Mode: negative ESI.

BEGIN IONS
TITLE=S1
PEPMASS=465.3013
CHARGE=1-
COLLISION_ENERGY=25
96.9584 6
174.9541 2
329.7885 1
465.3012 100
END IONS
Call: C27H45O4S-; most likely C27H46O4S as [M-H]-. No structure assigned. RT 258 s.
Assigned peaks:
  96.9584 = HO4S-
  465.3012 = C27H45O4S- precursor
Structure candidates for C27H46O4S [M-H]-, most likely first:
  cholesterol sulfate, CC(C)CCCC(C)C1CCC2C3CC=C4CC(OS(=O)(=O)O)CCC4(C)C3CCC12C: 0.32
  CC(C)CCCC(C)C1CCC2C3CC=C4C(OS(=O)(=O)O)CCCC4(C)C3CCC12C: 0.15
  CC(CCC(C)(C)C)C1CCC2C3CC=C4CC(OS(=O)(=O)O)CCC4(C)C3CCC12C: 0.09
  CC(C)CCCC(C)C1CC2C3CC=C4CC(OS(=O)(=O)O)CCC4(C)C3CCC2(C)C1: 0.06
  CC(C)CCCC(C)C1CCC2C3CC=C4CCCC(OS(=O)(=O)O)C4(C)C3CCC12C: 0.05
  not listed: 0.33

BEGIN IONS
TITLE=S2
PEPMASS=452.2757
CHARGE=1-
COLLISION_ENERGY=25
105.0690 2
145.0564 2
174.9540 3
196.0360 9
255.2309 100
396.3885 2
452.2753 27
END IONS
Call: Lipid: LPE 16:0 (C21H44NO7P, [M-H]-). RT 152 s.
Assigned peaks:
  196.0360 = C5H11NO5P-
  255.2309 = C16H31O2- (loss of C5H12NO5P)
  452.2753 = C21H43NO7P- precursor

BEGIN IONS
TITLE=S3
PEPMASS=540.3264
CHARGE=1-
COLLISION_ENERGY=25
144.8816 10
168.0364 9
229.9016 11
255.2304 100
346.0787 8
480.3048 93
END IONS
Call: [M+HCOO]- of LPC 16:0, C24H50NO7P (rule-based lipid annotation). RT 174 s.
Assigned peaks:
  255.2304 = C16H31O2-
  480.3048 = C23H47NO7P- (loss of C2H4O2)

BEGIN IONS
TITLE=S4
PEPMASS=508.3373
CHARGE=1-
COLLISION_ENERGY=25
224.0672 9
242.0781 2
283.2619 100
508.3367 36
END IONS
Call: C25H51NO7P-; most likely C25H52NO7P as [M-H]-. No structure assigned. Class: Glycerophospholipids. RT 173 s.
Assigned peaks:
  224.0672 = C7H15NO5P-
  283.2619 = C18H35O2-
  508.3367 = C25H51NO7P- precursor
Structure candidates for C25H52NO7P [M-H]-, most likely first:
  CCCCCCCCCCCCCCCCCC(=O)OCC(O)COP(=O)(O)OCCN(C)C: 0.47
  not listed: 0.53

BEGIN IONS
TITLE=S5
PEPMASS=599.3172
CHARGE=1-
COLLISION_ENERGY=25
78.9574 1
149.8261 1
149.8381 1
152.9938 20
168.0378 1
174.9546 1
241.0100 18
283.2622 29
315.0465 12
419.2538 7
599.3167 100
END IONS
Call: lysophosphatidylinositol; LPI 18:0; C27H53O12P; [M-H]-. RT 150 s.
Assigned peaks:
  152.9938 = C3H6O5P-
  241.0100 = C6H10O8P-
  283.2622 = C18H35O2-
  315.0465 = C9H16O10P-
  419.2538 = C21H40O6P- (loss of C6H12O6)
  599.3167 = C27H52O12P- precursor

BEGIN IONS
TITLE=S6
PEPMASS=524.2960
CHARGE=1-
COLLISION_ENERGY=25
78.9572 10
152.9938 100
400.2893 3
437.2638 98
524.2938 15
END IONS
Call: The ion is C24H47NO9P-. Class: Glycerophospholipids. RT 153 s.
Assigned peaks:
  152.9938 = C3H6O5P-
  437.2638 = C21H42O7P- (loss of C3H5NO2)
  524.2938 = C24H47NO9P- precursor

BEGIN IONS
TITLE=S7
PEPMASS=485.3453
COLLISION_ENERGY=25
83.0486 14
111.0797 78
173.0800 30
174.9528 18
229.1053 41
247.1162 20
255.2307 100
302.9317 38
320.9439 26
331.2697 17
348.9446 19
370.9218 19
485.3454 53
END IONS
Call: Unassigned. RT 239 s.

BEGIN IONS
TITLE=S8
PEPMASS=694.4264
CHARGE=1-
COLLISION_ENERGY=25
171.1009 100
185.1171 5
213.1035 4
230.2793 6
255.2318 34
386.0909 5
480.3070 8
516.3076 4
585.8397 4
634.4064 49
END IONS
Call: Lipid PC 25:1;O (C33H64NO9P, [M+HCOO]-); chains and positions are not fixed. RT 168 s.
Assigned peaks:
  171.1009 = C9H15O3-
  185.1171 = C10H17O3-
  255.2318 = C16H31O2-
  480.3070 = C23H47NO7P-

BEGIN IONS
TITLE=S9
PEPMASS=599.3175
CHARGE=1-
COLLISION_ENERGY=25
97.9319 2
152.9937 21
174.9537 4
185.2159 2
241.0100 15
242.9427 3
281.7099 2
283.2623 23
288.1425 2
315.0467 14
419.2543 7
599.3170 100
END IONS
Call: LPI 18:0, C27H53O12P, [M-H]-; lysophosphatidylinositol by its class-specific fragments. RT 157 s.
Assigned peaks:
  152.9937 = C3H6O5P-
  241.0100 = C6H10O8P-
  283.2623 = C18H35O2-
  315.0467 = C9H16O10P-
  419.2543 = C21H40O6P- (loss of C6H12O6)
  599.3170 = C27H52O12P- precursor

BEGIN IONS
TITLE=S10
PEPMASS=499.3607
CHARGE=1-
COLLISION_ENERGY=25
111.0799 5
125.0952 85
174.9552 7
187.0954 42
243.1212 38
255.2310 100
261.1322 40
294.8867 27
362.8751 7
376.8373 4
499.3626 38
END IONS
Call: The ion is C28H51O7-. Class: Glycerolipids. RT 361 s.
Assigned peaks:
  111.0799 = C7H11O-
  125.0952 = C8H13O-
  187.0954 = C9H15O4-
  243.1212 = C12H19O5-
  255.2310 = C16H31O2-
  261.1322 = C12H21O6-
  499.3626 = C28H51O7- precursor

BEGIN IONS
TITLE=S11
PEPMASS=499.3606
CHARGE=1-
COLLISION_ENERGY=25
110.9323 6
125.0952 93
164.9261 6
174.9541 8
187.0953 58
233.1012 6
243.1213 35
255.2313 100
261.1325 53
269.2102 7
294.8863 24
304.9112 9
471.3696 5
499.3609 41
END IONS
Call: The ion is C28H51O7-. Class: Glycerolipids. RT 354 s.
Assigned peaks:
  125.0952 = C8H13O-
  187.0953 = C9H15O4-
  233.1012 = C10H17O6-
  243.1213 = C12H19O5-
  255.2313 = C16H31O2-
  261.1325 = C12H21O6-
  269.2102 = C16H29O3-
  499.3609 = C28H51O7- precursor

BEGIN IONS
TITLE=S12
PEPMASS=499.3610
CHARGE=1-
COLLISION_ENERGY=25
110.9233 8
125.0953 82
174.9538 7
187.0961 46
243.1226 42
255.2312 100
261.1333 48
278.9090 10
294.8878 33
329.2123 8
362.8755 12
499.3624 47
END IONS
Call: The ion is C28H51O7-. RT 214 s.
Assigned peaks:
  125.0953 = C8H13O-
  187.0961 = C9H15O4-
  243.1226 = C12H19O5-
  255.2312 = C16H31O2-
  261.1333 = C12H21O6-
  499.3624 = C28H51O7- precursor

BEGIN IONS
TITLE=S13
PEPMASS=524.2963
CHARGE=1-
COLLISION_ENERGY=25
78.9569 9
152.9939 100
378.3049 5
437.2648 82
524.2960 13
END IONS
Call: The ion is C24H47NO9P-. RT 160 s.
Assigned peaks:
  152.9939 = C3H6O5P-
  437.2648 = C21H42O7P- (loss of C3H5NO2)
  524.2960 = C24H47NO9P- precursor

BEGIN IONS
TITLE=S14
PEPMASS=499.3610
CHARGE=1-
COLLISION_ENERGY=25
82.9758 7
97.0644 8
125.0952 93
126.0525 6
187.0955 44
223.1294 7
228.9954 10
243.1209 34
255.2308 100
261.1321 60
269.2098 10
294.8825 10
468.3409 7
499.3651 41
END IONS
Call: The ion is C28H51O7-. Class: Glycerolipids. RT 156 s.
Assigned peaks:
  97.0644 = C6H9O-
  125.0952 = C8H13O-
  187.0955 = C9H15O4-
  243.1209 = C12H19O5-
  255.2308 = C16H31O2-
  261.1321 = C12H21O6-
  269.2098 = C16H29O3-
  499.3651 = C28H51O7- precursor

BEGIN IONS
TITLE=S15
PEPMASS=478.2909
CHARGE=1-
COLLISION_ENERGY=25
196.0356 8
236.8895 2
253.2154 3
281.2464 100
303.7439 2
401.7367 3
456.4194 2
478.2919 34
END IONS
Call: lysophosphatidylethanolamine; LPE 18:1; C23H46NO7P; [M-H]-. RT 155 s.
Assigned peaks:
  196.0356 = C5H11NO5P-
  281.2464 = C18H33O2- (loss of C5H12NO5P)
  478.2919 = C23H45NO7P- precursor

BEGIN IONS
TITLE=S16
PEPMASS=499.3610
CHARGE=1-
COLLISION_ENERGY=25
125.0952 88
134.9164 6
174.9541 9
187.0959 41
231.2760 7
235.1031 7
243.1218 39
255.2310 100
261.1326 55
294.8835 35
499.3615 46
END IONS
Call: The ion is C28H51O7-. Class: Glycerolipids. RT 339 s.
Assigned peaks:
  187.0959 = C9H15O4-
  243.1218 = C12H19O5-
  255.2310 = C16H31O2-
  261.1326 = C12H21O6-
  499.3615 = C28H51O7- precursor

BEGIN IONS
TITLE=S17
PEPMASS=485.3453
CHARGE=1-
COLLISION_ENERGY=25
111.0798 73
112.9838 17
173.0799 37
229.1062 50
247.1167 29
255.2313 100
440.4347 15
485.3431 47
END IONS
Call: The ion is C27H49O7-. Class: Glycerolipids. RT 372 s.
Assigned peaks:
  111.0798 = C7H11O-
  173.0799 = C8H13O4-
  229.1062 = C11H17O5-
  247.1167 = C11H19O6-
  255.2313 = C16H31O2-
  485.3431 = C27H49O7- precursor

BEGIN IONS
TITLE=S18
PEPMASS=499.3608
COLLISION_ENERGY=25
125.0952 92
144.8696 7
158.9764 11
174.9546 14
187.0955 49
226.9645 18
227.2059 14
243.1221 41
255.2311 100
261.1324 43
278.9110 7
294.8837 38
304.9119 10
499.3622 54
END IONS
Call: No annotation. RT 391 s.

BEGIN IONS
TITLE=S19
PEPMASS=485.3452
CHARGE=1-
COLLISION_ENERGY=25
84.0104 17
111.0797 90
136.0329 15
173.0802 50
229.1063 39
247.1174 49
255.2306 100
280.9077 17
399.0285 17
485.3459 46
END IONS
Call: The ion is C27H49O7-. Class: Glycerolipids. RT 363 s.
Assigned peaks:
  111.0797 = C7H11O-
  173.0802 = C8H13O4-
  229.1063 = C11H17O5-
  247.1174 = C11H19O6-
  255.2306 = C16H31O2-
  485.3459 = C27H49O7- precursor

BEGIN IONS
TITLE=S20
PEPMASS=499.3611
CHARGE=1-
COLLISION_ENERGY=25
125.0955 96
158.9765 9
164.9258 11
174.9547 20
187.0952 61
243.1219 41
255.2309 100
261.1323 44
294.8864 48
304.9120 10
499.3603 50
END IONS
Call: The ion is C28H51O7-. Class: Glycerolipids. RT 261 s.
Assigned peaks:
  125.0955 = C8H13O-
  187.0952 = C9H15O4-
  243.1219 = C12H19O5-
  255.2309 = C16H31O2-
  261.1323 = C12H21O6-
  499.3603 = C28H51O7- precursor

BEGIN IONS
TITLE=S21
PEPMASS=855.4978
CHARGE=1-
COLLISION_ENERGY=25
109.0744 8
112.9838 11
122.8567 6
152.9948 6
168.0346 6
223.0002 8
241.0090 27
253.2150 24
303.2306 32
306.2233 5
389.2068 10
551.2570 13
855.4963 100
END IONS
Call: phosphatidylinositol; PI 16:1_20:4; C45H77O13P; [M-H]-. RT 410 s.
Assigned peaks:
  152.9948 = C3H6O5P-
  223.0002 = C6H8O7P-
  241.0090 = C6H10O8P-
  253.2150 = C16H29O2-
  303.2306 = C20H31O2-
  389.2068 = C19H34O6P-
  551.2570 = C25H44O11P-
  855.4963 = C45H76O13P- precursor

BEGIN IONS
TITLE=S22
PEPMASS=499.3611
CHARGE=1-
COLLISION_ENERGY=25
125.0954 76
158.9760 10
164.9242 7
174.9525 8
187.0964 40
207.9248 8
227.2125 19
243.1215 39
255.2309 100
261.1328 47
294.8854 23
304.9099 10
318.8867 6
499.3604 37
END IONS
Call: The ion is C28H51O7-. RT 422 s.
Assigned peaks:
  125.0954 = C8H13O-
  187.0964 = C9H15O4-
  243.1215 = C12H19O5-
  255.2309 = C16H31O2-
  261.1328 = C12H21O6-
  499.3604 = C28H51O7- precursor

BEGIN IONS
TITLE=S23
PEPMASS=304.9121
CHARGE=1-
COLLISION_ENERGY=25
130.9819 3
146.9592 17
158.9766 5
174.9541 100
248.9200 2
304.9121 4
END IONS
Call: Not annotated. RT 216 s.

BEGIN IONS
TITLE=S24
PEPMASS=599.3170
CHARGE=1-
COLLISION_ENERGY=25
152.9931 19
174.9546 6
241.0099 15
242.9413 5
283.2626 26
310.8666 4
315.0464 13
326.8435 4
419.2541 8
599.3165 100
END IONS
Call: LPI 18:0, C27H53O12P, [M-H]-; lysophosphatidylinositol by its class-specific fragments. Branching and the place of the chain on the backbone are not determined. RT 164 s.
Assigned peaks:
  241.0099 = C6H10O8P-
  283.2626 = C18H35O2-
  315.0464 = C9H16O10P-
  419.2541 = C21H40O6P- (loss of C6H12O6)
  599.3165 = C27H52O12P- precursor

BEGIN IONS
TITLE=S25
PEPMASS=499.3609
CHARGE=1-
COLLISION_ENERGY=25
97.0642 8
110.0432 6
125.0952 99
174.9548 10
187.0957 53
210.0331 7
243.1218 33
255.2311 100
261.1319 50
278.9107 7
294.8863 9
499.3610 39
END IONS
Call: The ion is C28H51O7-. Class: Glycerolipids. RT 177 s.
Assigned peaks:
  97.0642 = C6H9O-
  125.0952 = C8H13O-
  187.0957 = C9H15O4-
  243.1218 = C12H19O5-
  255.2311 = C16H31O2-
  261.1319 = C12H21O6-
  499.3610 = C28H51O7- precursor

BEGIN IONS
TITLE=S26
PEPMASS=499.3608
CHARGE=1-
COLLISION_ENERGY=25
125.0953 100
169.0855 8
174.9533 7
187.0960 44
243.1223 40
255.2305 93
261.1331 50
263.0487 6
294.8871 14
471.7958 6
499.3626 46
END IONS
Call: The ion is C28H51O7-. RT 171 s.
Assigned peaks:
  125.0953 = C8H13O-
  169.0855 = C9H13O3-
  187.0960 = C9H15O4-
  243.1223 = C12H19O5-
  255.2305 = C16H31O2-
  261.1331 = C12H21O6-
  499.3626 = C28H51O7- precursor

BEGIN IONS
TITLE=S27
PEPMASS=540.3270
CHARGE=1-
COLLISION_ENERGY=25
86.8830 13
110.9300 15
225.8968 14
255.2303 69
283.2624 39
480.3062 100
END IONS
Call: Fragments are those of a lysophosphatidylcholine. Mass fits LPC 16:0, C24H50NO7P, as [M+HCOO]-. RT 191 s.
Assigned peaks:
  255.2303 = C16H31O2-
  480.3062 = C23H47NO7P- (loss of C2H4O2)

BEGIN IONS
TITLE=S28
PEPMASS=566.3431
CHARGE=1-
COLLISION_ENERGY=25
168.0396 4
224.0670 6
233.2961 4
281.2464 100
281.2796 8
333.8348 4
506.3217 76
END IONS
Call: Level 3: LPC 18:1 | C26H52NO7P | [M+HCOO]-. Double-bond position and branching are not determined. RT 145 s.
Assigned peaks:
  224.0670 = C7H15NO5P-
  281.2464 = C18H33O2-
  506.3217 = C25H49NO7P- (loss of C2H4O2)

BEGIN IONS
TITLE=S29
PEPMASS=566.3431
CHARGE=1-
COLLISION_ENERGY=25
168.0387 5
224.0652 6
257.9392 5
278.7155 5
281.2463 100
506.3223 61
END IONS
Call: Lipid: LPC 18:1 (C26H52NO7P, [M+HCOO]-). RT 152 s.
Assigned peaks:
  281.2463 = C18H33O2-
  506.3223 = C25H49NO7P- (loss of C2H4O2)

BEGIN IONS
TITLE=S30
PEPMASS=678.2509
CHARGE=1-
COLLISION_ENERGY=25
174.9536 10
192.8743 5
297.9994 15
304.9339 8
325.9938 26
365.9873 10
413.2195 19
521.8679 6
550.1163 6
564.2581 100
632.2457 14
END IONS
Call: No confident match or formula. RT 185 s.

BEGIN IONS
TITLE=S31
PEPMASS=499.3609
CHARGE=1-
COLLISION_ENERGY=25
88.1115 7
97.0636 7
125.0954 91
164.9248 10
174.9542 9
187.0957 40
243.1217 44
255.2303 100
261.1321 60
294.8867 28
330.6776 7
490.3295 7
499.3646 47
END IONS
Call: The ion is C28H51O7-. Class: Glycerolipids. RT 221 s.
Assigned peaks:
  125.0954 = C8H13O-
  187.0957 = C9H15O4-
  243.1217 = C12H19O5-
  255.2303 = C16H31O2-
  261.1321 = C12H21O6-
  499.3646 = C28H51O7- precursor

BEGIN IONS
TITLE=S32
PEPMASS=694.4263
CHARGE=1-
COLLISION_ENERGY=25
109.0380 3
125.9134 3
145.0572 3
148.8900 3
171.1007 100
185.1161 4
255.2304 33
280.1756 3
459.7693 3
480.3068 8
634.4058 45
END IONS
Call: Lipid PC 25:1;O (C33H64NO9P, [M+HCOO]-); chains and positions are not fixed. RT 153 s.
Assigned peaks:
  171.1007 = C9H15O3-
  185.1161 = C10H17O3-
  255.2304 = C16H31O2-
  480.3068 = C23H47NO7P-
  634.4058 = C32H61NO9P- (loss of C2H4O2)

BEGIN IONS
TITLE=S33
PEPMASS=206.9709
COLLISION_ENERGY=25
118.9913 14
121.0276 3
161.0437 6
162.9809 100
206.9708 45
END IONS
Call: Unassigned. RT 234 s.

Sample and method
Organism: Mus musculus
Instrument: Thermo Q Exactive Plus Orbitrap
Treatment: normal diet
Method: negative mode, reversed phase C18
Time: 16 weeks
Material: liver
Genotype: wild type
This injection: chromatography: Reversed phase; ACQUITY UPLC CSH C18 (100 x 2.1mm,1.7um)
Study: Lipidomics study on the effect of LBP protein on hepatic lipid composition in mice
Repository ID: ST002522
